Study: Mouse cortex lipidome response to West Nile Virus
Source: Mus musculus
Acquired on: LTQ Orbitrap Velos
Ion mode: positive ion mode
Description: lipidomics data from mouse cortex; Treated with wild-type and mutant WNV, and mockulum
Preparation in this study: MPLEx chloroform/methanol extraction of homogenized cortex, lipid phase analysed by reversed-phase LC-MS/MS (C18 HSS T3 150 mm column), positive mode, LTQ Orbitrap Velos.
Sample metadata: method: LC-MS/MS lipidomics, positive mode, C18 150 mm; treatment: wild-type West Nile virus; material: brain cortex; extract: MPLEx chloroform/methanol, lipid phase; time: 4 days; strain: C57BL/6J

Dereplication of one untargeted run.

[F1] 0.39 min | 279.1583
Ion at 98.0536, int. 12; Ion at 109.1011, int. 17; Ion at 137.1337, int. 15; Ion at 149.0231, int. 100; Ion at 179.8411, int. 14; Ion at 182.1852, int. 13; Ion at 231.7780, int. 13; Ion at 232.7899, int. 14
Likely formula C16H22O4 ([M+H]+, ion C16H23O4+). Likely class: Benzene and substituted derivatives. Confidence 0.96.
Ranked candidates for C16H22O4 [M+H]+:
  Dibutyl phthalate, CCCCOC(=O)c1ccccc1C(=O)OCCCC (30%)
  none of these (70%)
Peak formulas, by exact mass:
  109.1011: C8H13+
  149.0231: C8H5O3+

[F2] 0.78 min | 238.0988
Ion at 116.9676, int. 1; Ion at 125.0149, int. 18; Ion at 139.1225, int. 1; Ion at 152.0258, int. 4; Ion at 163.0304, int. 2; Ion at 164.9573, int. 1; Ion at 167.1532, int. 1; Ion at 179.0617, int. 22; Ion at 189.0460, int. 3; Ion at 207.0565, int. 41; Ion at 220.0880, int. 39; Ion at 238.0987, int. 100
Ketamine, CNC1(c2ccccc2Cl)CCCCC1=O or a close isomer (C13H16ClNO, [M+H]+). Likely class: Benzene and substituted derivatives. Confidence 0.95.
Ranked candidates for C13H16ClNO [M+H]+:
  Ketamine, CNC1(c2ccccc2Cl)CCCCC1=O (46%)
  none of these (54%)
Peak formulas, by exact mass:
  125.0149: C7H6Cl+
  152.0258: C8H7ClN+ loss of C5H10O
  163.0304: C10H8Cl+ loss of C3H9NO
  179.0617: C11H12Cl+ loss of C2H5NO
  189.0460: C12H10Cl+ loss of CH7NO
  207.0565: C12H12ClO+ loss of CH5N
  220.0880: C13H15ClN+ loss of H2O
  238.0987: C13H17ClNO+ precursor

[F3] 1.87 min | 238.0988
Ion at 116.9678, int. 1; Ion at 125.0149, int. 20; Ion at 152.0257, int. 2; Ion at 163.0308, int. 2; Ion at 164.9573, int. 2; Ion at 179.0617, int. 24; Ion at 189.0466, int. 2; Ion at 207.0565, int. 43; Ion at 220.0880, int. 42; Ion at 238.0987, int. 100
Putatively Ketamine (C13H16ClNO, [M+H]+): CNC1(c2ccccc2Cl)CCCCC1=O. Belongs to Benzenoids / Benzene and substituted derivatives.
Peak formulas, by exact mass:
  125.0149: C7H6Cl+ chlorobenzyl
  152.0257: C8H7ClN+ loss of C5H10O
  163.0308: C10H8Cl+ loss of C3H9NO
  179.0617: C11H12Cl+ loss of C2H5NO
  189.0466: C12H10Cl+ loss of CH7NO
  207.0565: C12H12ClO+ loss of CH5N
  220.0880: C13H15ClN+ loss of H2O
  238.0987: C13H17ClNO+ precursor

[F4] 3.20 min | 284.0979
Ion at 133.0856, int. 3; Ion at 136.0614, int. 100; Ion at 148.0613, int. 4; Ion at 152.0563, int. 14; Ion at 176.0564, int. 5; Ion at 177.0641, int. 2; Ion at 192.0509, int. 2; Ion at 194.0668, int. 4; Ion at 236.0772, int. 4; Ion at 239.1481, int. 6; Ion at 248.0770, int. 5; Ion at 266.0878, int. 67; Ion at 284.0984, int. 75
Likely formula C10H13N5O5 ([M+H]+, ion C10H14N5O5+). Confidence 0.96.
Peak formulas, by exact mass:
  136.0614: C5H6N5+
  152.0563: C5H6N5O+
  176.0564: C7H6N5O+
  194.0668: C7H8N5O2+ loss of C3H6O3
  248.0770: C10H10N5O3+ loss of 2 H2O
  266.0878: C10H12N5O4+ loss of H2O
  284.0984: C10H14N5O5+ precursor

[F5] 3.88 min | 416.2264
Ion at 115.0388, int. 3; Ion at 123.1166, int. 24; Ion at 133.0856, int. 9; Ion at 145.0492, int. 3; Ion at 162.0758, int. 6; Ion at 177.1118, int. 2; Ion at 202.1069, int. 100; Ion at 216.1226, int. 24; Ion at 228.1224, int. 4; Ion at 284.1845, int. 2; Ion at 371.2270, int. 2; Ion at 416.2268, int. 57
The ion is C20H34NO8+. Confidence 0.95.
Peak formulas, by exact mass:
  123.1166: C9H15+
  133.0856: C6H13O3+
  162.0758: C6H12NO4+
  202.1069: C9H16NO4+
  216.1226: C10H18NO4+
  228.1224: C11H18NO4+
  416.2268: C20H34NO8+ precursor

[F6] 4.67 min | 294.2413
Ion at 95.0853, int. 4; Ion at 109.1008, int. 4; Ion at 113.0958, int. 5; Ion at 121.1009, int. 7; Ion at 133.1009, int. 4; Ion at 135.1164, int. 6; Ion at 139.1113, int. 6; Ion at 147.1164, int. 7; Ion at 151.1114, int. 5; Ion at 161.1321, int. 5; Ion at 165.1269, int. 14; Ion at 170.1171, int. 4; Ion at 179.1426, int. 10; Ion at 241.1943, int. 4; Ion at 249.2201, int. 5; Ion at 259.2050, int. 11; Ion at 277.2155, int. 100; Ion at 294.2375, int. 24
The ion is C18H32NO2+. Confidence 1.00.
Peak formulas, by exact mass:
  95.0853: C7H11+
  113.0958: C7H13O+
  121.1009: C9H13+
  133.1009: C10H13+
  135.1164: C10H15+
  139.1113: C9H15O+
  147.1164: C11H15+
  151.1114: C10H15O+
  161.1321: C12H17+
  165.1269: C11H17O+
  170.1171: C9H16NO2+
  179.1426: C12H19O+
  241.1943: C18H25+ loss of 2 H2O + NH3
  249.2201: C17H29O+ loss of CH3NO
  259.2050: C18H27O+ loss of H2O + NH3
  277.2155: C18H29O2+ loss of NH3

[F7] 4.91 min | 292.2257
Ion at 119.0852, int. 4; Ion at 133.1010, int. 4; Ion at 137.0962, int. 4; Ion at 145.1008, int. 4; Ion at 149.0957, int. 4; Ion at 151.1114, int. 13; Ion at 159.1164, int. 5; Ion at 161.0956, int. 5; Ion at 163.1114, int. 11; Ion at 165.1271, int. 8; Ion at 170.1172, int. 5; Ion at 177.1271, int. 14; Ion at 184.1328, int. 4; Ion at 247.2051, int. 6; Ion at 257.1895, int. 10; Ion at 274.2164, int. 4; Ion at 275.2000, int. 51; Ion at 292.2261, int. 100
The ion is C18H30NO2+. Confidence 1.00.
Peak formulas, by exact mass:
  119.0852: C9H11+
  133.1010: C10H13+
  137.0962: C9H13O+
  145.1008: C11H13+
  149.0957: C10H13O+
  151.1114: C10H15O+
  159.1164: C12H15+
  161.0956: C11H13O+
  163.1114: C11H15O+
  165.1271: C11H17O+
  170.1172: C9H16NO2+
  177.1271: C12H17O+
  184.1328: C10H18NO2+
  247.2051: C17H27O+ loss of CH3NO
  257.1895: C18H25O+ loss of H2O + NH3
  274.2164: C18H28NO+ loss of H2O
  275.2000: C18H27O2+ loss of NH3
  292.2261: C18H30NO2+ precursor

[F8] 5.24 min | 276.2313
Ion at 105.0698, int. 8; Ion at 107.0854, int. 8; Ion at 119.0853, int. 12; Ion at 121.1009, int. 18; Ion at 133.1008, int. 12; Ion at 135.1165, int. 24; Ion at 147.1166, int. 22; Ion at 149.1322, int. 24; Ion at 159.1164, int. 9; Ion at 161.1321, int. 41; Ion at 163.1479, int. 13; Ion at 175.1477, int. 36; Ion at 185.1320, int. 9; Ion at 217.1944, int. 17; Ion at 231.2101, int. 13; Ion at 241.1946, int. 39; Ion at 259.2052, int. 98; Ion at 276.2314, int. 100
The ion is C18H30NO+. Confidence 0.98.
Peak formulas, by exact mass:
  105.0698: C8H9+
  107.0854: C8H11+
  119.0853: C9H11+
  121.1009: C9H13+
  133.1008: C10H13+
  135.1165: C10H15+
  147.1166: C11H15+
  149.1322: C11H17+
  159.1164: C12H15+
  161.1321: C12H17+
  163.1479: C12H19+
  175.1477: C13H19+
  217.1944: C16H25+ loss of C2H5NO
  231.2101: C17H27+ loss of CH3NO
  241.1946: C18H25+ loss of H2O + NH3
  259.2052: C18H27O+ loss of NH3
  276.2314: C18H30NO+ precursor
